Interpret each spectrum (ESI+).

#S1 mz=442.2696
107.0480 ... 11.0 C7H7O+
112.1119 ... 3.4
149.0581 ... 4.7
205.1330 ... 18.9 C12H17N2O+
206.1171 ... 100.0 C12H16NO2+
207.1201 ... 12.1
220.1318 ... 5.9 C13H18NO2+
223.1436 ... 4.6 C12H19N2O2+
276.2054 ... 6.9 C16H26N3O+
277.1896 ... 14.4 C16H25N2O2+
294.2167 ... 7.1 C16H28N3O2+
425.2396 ... 6.8 C25H33N2O4+
442.2681 ... 15.1 C25H36N3O4+ precursor
Ion C25H36N3O4+, likely [M+H]+ of C25H35N3O4; structure open. Elutes at 116 s.
Structure candidates for C25H35N3O4 [M+H]+, most likely first: NCCCCN(CCCNC(=O)CCc1ccc(O)cc1)C(=O)CCc1ccc(O)cc1 (in silico), p=0.11 | O=C(CCc1ccc(O)cc1)NCCCCNCCCNC(=O)CCc1ccc(O)cc1 (in silico), p=0.05 | none of these, p=0.84

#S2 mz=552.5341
123.1130 ... 12.0
167.1161 ... 9.0
201.1010 ... 9.2
239.2384 ... 9.0
250.2522 ... 12.0 C17H32N+
264.2664 ... 30.7 C18H34N+
265.2674 ... 15.7
278.2820 ... 24.9 C19H36N+
280.2834 ... 11.5
282.2795 ... 13.2
298.3458 ... 17.5 C20H44N+
300.2810 ... 12.5 C22H36+•
518.5029 ... 9.0
550.6259 ... 100.0
[M+H]+ of Cer 35:1;O2, C35H69NO3 (rule-based lipid annotation). Elutes at 475 s.

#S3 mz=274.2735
95.0845 ... 20.7 C7H11+
107.0934 ... 6.5
109.1007 ... 15.9 C8H13+
137.0636 ... 6.1
159.1202 ... 6.1
212.2347 ... 15.1
225.1389 ... 5.8
226.2522 ... 100.0 C15H32N+
227.2556 ... 20.3
237.2402 ... 6.2
238.2536 ... 11.2
239.2501 ... 5.9
256.2635 ... 31.8 C16H34NO+
257.2620 ... 13.2
The ion is C16H36NO2+. Elutes at 176 s.

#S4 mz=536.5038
82.0674 ... 10.6
197.9030 ... 7.6
224.2386 ... 12.4
236.2352 ... 27.2 C16H30N+
237.2401 ... 9.9
238.2560 ... 18.9
250.2547 ... 11.5
252.2671 ... 17.3 C17H34N+
264.2225 ... 11.1
264.2667 ... 100.0 C18H34N+
265.2696 ... 32.3
282.2768 ... 12.0 C18H36NO+
284.2920 ... 14.1
518.4974 ... 11.7
Fragments are those of a ceramide. Mass fits Cer 18:1;O2/16:1, C34H65NO3, as [M+H]+. Elutes at 473 s.

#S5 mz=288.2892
79.0534 ... 6.9 C6H7+
95.0867 ... 10.1
109.0989 ... 11.5
121.0959 ... 7.3
226.2521 ... 7.2 C15H32N+
238.2540 ... 7.0
240.2671 ... 100.0 C16H34N+
241.2728 ... 14.1
250.2580 ... 13.3
251.2543 ... 7.3
252.2706 ... 17.6
268.2649 ... 12.2
270.2769 ... 38.8 C17H36NO+
271.2754 ... 14.2
The ion is C17H38NO2+. Elutes at 188 s.

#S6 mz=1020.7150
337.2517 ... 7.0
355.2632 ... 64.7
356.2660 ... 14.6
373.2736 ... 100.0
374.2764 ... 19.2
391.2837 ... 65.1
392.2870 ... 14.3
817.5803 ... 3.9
No confident match or formula. Elutes at 152 s.

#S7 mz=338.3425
93.0694 ... 54.2 C7H9+
95.0848 ... 72.7 C7H11+
97.0631 ... 51.6
97.1004 ... 91.3 C7H13+
100.0747 ... 60.7 C5H10NO+
107.0853 ... 63.7 C8H11+
109.1004 ... 54.9 C8H13+
111.0797 ... 69.0 C7H11O+
111.1164 ... 55.2 C8H15+
114.0908 ... 56.4 C6H12NO+
121.1004 ... 85.5 C9H13+
128.1061 ... 40.5 C7H14NO+
135.1169 ... 100.0 C10H15+
149.1322 ... 65.1 C11H17+
The ion is C22H44NO+. Elutes at 416 s.

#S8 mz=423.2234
84.0426 ... 4.2
86.0958 ... 20.3 C5H12N+
110.0700 ... 4.1 C5H8N3+
120.0797 ... 100.0 C8H10N+
121.0841 ... 15.2
129.1002 ... 5.9
147.1117 ... 5.6 C6H15N2O2+
159.1135 ... 4.4
162.0900 ... 4.9 C10H12NO+
163.0723 ... 12.6 C8H9N3O+•
173.1297 ... 4.5
233.1633 ... 48.6 C14H21N2O+
261.1538 ... 4.3 C10H21N4O4+
353.1418 ... 4.1
Ion C20H31N4O6+, likely [M+H]+ of C20H30N4O6; structure open. Elutes at 103 s.
Structure candidates for C20H30N4O6 [M+H]+, most likely first: CCC(C)C(NC(=O)C(N)Cc1ccccc1)C(=O)NC(CO)C(=O)NCC(=O)O (in silico), p=0.18 | none of these, p=0.82

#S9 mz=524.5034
128.1085 ... 5.2
184.0757 ... 11.2
238.2524 ... 20.7 C16H32N+
239.2591 ... 6.3
250.2521 ... 100.0 C17H32N+
251.2562 ... 24.6
252.2636 ... 6.1
264.2384 ... 6.2
264.2670 ... 30.9 C18H34N+
265.2713 ... 11.1
268.2640 ... 12.4
270.2791 ... 10.8 C17H36NO+
282.2762 ... 19.5
300.2874 ... 9.6 C18H38NO2+
Fragments are those of a ceramide. Mass fits Cer 33:1;O2, C33H65NO3, as [M+H]+. Elutes at 408 s.

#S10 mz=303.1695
93.0684 ... 4.3
94.0630 ... 5.0
107.0515 ... 4.9
120.0804 ... 16.5 C8H10N+
121.0876 ... 20.1 C8H11N+•
124.0744 ... 30.3 C7H10NO+
136.0770 ... 3.9
136.1115 ... 7.1 C9H14N+
138.0896 ... 23.4
145.1007 ... 4.2 C11H13+
160.0510 ... 3.9
162.0934 ... 4.6
180.1007 ... 100.0 C10H14NO2+
181.1037 ... 12.7
The ion is C17H23N2O3+. Elutes at 123 s.

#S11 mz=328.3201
86.0596 ... 11.7 C4H8NO+
91.0514 ... 9.4
93.0556 ... 6.6
95.0823 ... 9.4
109.1044 ... 7.8
110.0910 ... 6.9
121.1023 ... 10.9
149.1361 ... 7.5
280.2965 ... 38.2
281.3023 ... 15.0
282.3107 ... 6.7
292.2966 ... 36.8
310.3079 ... 100.0 C20H40NO+
311.3129 ... 9.1
The ion is C20H42NO2+. Elutes at 235 s.
Structure candidates for C20H41NO2 [M+H]+, most likely first: N,N-Dimethylsphingosine, CCCCCCCCCCCCCC=CC(O)C(CO)N(C)C, p=0.23 | none of these, p=0.77

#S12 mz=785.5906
135.1155 ... 5.8 C10H15+
149.1315 ... 6.3 C11H17+
161.1319 ... 12.0 C12H17+
175.1474 ... 5.7 C13H19+
184.0723 ... 34.3
189.1644 ... 6.3
221.1524 ... 5.4 C14H21O2+
254.2468 ... 8.0
327.2650 ... 10.4
355.2622 ... 13.2
356.2649 ... 6.7
357.2765 ... 100.0 C24H37O2+
358.2813 ... 18.1
373.2708 ... 10.7
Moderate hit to ChenoDeoxyCholic acid, CC(CCC(=O)O)C1CCC2C3C(O)CC4CC(O)CCC4(C)C3CCC12C; C24H40O4 as [2M+H]+. The formula is firmer than the structure. The isomer Hyodeoxycholic acid (CC(CCC(=O)O)C1CCC2C3CC(O)C4CC(O)CCC4(C)C3CCC12C) fits about as well. Elutes at 168 s.

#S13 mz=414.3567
83.0621 ... 8.0
85.0275 ... 100.0 C4H5O2+
97.1060 ... 9.6
98.0976 ... 8.6
99.0446 ... 8.8 C5H7O2+
121.1064 ... 8.6
123.0785 ... 9.0
144.1000 ... 23.7
149.0998 ... 12.7
271.2538 ... 9.8
283.2597 ... 9.2
355.2839 ... 28.4 C21H39O4+
356.2852 ... 8.6
414.3577 ... 47.3 C24H48NO4+ precursor
CAR 17:0, C24H47NO4, [M+H]+; acylcarnitine by its class-specific fragments. Elutes at 257 s.

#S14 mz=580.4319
97.0981 ... 4.9
104.1063 ... 29.8 C5H14NO+
183.8896 ... 4.9
184.0727 ... 100.0 C5H15NO4P+
185.0147 ... 4.5
185.0785 ... 12.1
185.1583 ... 6.0
258.1005 ... 5.6
269.2339 ... 5.3
282.2936 ... 5.6
308.2961 ... 4.9
397.3745 ... 5.5
578.5095 ... 24.3
580.4323 ... 14.7 C30H63NO7P+ precursor
[M+H]+ of LPC 22:0, C30H62NO7P (rule-based lipid annotation). Elutes at 377 s.

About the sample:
Source: Mus musculus
Mass spectrometer: impact
This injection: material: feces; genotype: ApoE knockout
Dataset: ApoE-Knockout Mice Hypoxia Antibiotics
Keywords: Fecal, Mouse, Hypoxia
